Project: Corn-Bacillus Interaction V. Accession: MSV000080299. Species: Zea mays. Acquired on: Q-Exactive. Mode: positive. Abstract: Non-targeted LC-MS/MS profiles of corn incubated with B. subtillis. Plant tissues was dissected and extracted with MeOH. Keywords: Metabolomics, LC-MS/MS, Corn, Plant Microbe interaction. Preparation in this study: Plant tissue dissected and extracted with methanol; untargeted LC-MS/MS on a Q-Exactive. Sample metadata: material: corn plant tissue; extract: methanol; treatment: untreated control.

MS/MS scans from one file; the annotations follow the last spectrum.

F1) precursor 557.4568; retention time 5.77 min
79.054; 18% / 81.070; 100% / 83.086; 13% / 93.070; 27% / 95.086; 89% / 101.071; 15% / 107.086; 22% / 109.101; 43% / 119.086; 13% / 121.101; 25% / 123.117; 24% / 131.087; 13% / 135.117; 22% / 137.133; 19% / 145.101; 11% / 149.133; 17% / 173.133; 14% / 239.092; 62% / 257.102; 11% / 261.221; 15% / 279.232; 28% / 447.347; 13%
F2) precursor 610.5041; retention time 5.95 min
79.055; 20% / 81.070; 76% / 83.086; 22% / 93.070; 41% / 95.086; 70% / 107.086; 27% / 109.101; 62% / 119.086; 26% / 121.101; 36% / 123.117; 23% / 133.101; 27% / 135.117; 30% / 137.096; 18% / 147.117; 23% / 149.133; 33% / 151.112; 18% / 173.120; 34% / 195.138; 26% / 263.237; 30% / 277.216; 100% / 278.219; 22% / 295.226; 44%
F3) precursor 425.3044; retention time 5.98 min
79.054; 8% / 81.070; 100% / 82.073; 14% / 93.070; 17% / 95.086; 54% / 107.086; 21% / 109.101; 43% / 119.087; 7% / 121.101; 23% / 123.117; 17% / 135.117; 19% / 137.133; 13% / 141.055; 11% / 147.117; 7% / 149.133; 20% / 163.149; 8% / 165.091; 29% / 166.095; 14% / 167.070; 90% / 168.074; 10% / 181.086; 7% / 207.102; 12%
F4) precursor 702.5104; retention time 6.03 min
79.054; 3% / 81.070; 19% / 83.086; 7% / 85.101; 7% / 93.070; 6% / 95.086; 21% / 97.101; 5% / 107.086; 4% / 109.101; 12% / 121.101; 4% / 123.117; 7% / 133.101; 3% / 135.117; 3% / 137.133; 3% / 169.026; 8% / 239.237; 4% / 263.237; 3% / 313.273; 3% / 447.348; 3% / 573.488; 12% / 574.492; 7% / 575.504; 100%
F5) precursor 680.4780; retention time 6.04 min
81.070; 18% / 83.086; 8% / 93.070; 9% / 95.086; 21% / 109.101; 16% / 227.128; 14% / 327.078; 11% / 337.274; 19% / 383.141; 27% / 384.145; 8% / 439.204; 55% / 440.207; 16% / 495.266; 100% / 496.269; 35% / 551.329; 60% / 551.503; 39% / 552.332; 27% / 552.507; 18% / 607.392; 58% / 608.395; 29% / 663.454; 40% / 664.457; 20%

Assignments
F1 (557.4568): The ion is C36H61O4+.
Peaks:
  447.347 = C28H47O4+ (loss of C8H14)
  279.232 = C18H31O2+
  261.221 = C18H29O+
  173.133 = C13H17+
  149.133 = C11H17+
  145.101 = C11H13+
  137.133 = C10H17+
  135.117 = C10H15+
  123.117 = C9H15+
  121.101 = C9H13+
  119.086 = C9H11+
  109.101 = C8H13+
  107.086 = C8H11+
  95.086 = C7H11+
  93.070 = C7H9+
  83.086 = C6H11+
  81.070 = C6H9+
  79.054 = C6H7+
F2 (610.5041): The ion is C36H68NO6+.
Peaks:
  295.226 = C18H31O3+
  277.216 = C18H29O2+
  263.237 = C18H31O+
  195.138 = C12H19O2+
  173.120 = C12H15N+•
  151.112 = C10H15O+
  149.133 = C11H17+
  147.117 = C11H15+
  137.096 = C9H13O+
  135.117 = C10H15+
  133.101 = C10H13+
  123.117 = C9H15+
  121.101 = C9H13+
  119.086 = C9H11+
  109.101 = C8H13+
  107.086 = C8H11+
  95.086 = C7H11+
  93.070 = C7H9+
  83.086 = C6H11+
  81.070 = C6H9+
  79.055 = C6H7+
F3 (425.3044): The ion is C28H41O3+. Likely class: Prenol lipids.
Peaks:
  207.102 = C12H15O3+
  181.086 = C10H13O3+
  167.070 = C9H11O3+
  165.091 = C10H13O2+
  163.149 = C12H19+
  149.133 = C11H17+
  147.117 = C11H15+
  141.055 = C7H9O3+
  137.133 = C10H17+
  135.117 = C10H15+
  123.117 = C9H15+
  121.101 = C9H13+
  109.101 = C8H13+
  107.086 = C8H11+
  95.086 = C7H11+
  93.070 = C7H9+
  81.070 = C6H9+
  79.054 = C6H7+
Ranked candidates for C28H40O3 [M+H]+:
  COC1=CC(=O)C(C)=C(CC=C(C)CCC=C(C)CCC=C(C)CCC=C(C)C)C1=O (26%)
  other (74%)
F4 (702.5104): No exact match. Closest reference: PE 34:2 ([M+H]+ 716.5225), shifted by -14.0157 (-CH2). Ion C38H73NO8P+, neutral C38H72NO8P. The link is tentative.
Peaks:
  575.504 = C37H67O4+ (loss of CH6NO4P)
  313.273 = C19H37O3+
  263.237 = C18H31O+
  239.237 = C16H31O+
  137.133 = C10H17+
  135.117 = C10H15+
  133.101 = C10H13+
  123.117 = C9H15+
  121.101 = C9H13+
  109.101 = C8H13+
  107.086 = C8H11+
  97.101 = C7H13+
  95.086 = C7H11+
  93.070 = C7H9+
  83.086 = C6H11+
  81.070 = C6H9+
  79.054 = C6H7+
F5 (680.4780): The ion is C42H67NO4P+. (p = 0.94).
Peaks:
  663.454 = C42H64O4P+ (loss of NH3)
  607.392 = C38H56O4P+ (loss of C4H11N)
  551.503 = C38H65NO+•
  551.329 = C34H48O4P+ (loss of C8H19N)
  495.266 = C30H40O4P+ (loss of C12H27N)
  439.204 = C26H32O4P+
  383.141 = C22H24O4P+
  327.078 = C18H16O4P+
  109.101 = C8H13+
  95.086 = C7H11+
  93.070 = C7H9+
  83.086 = C6H11+
  81.070 = C6H9+
